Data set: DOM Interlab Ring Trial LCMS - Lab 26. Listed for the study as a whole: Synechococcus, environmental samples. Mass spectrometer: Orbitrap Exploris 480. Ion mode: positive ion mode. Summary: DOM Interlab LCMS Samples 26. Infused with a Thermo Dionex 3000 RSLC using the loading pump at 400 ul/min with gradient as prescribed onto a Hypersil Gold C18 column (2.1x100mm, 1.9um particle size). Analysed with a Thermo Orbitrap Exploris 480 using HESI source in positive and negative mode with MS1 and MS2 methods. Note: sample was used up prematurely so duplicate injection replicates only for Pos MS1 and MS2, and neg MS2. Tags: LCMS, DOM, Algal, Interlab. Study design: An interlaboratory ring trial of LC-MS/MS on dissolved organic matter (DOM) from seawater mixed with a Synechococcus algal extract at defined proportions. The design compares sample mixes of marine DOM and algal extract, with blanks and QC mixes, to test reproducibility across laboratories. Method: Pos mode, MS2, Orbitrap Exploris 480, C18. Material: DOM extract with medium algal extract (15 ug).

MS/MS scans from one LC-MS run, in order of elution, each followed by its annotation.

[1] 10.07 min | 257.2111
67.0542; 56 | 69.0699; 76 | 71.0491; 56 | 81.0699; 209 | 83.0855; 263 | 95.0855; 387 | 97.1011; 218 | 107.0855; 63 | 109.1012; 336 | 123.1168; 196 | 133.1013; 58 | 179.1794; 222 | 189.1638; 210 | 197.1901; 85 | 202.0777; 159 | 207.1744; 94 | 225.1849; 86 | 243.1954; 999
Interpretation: Ion C15H29O3+, likely [M+H]+ of C15H28O3; structure open.
Assigned peaks: 67.0542 C5H7+ | 69.0699 C5H9+ | 71.0491 C4H7O+ | 81.0699 C6H9+ | 83.0855 C6H11+ | 95.0855 C7H11+ | 97.1011 C7H13+ | 107.0855 C8H11+ | 109.1012 C8H13+ | 123.1168 C9H15+ | 133.1013 C10H13+ | 179.1794 C13H23+ | 189.1638 C14H21+ | 197.1901 C13H25O+ | 207.1744 C14H23O+ | 225.1849 C14H25O2+ | 243.1954 C14H27O3+
Chance of each structure for C15H28O3 [M+H]+: methyl 12-oxotetradecanoate, CCC(=O)CCCCCCCCCCC(=O)OC, p=0.15 | something else, p=0.85

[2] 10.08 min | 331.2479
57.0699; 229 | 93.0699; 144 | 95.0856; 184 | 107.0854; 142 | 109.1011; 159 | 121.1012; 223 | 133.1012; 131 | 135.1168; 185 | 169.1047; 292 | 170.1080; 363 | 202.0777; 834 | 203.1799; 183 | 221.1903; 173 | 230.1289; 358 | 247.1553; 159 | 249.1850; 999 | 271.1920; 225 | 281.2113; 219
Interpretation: Composition C18H35O5+; not identified further. Another ion of the same compound would help confirm this.
Assigned peaks: 57.0699 C4H9+ | 93.0699 C7H9+ | 95.0856 C7H11+ | 107.0854 C8H11+ | 109.1011 C8H13+ | 121.1012 C9H13+ | 133.1012 C10H13+ | 135.1168 C10H15+ | 170.1080 C13H14+• | 203.1799 C15H23+ | 221.1903 C15H25O+ | 249.1850 C16H25O2+ | 281.2113 C17H29O3+

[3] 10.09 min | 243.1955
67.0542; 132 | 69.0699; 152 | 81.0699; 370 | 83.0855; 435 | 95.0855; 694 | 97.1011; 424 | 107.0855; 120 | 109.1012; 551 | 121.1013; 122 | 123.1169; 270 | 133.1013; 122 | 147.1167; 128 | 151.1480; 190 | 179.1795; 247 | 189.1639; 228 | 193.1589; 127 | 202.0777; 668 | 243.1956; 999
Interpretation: Composition C14H27O3+; not identified further. Co-elutes with 1, which gives this ion as a fragment: possibly formed in the source.
Assigned peaks: 67.0542 C5H7+ | 69.0699 C5H9+ | 81.0699 C6H9+ | 83.0855 C6H11+ | 95.0855 C7H11+ | 97.1011 C7H13+ | 107.0855 C8H11+ | 109.1012 C8H13+ | 121.1013 C9H13+ | 123.1169 C9H15+ | 133.1013 C10H13+ | 147.1167 C11H15+ | 151.1480 C11H19+ | 179.1795 C13H23+ | 189.1639 C14H21+ | 193.1589 C13H21O+ | 243.1956 C14H27O3+ precursor
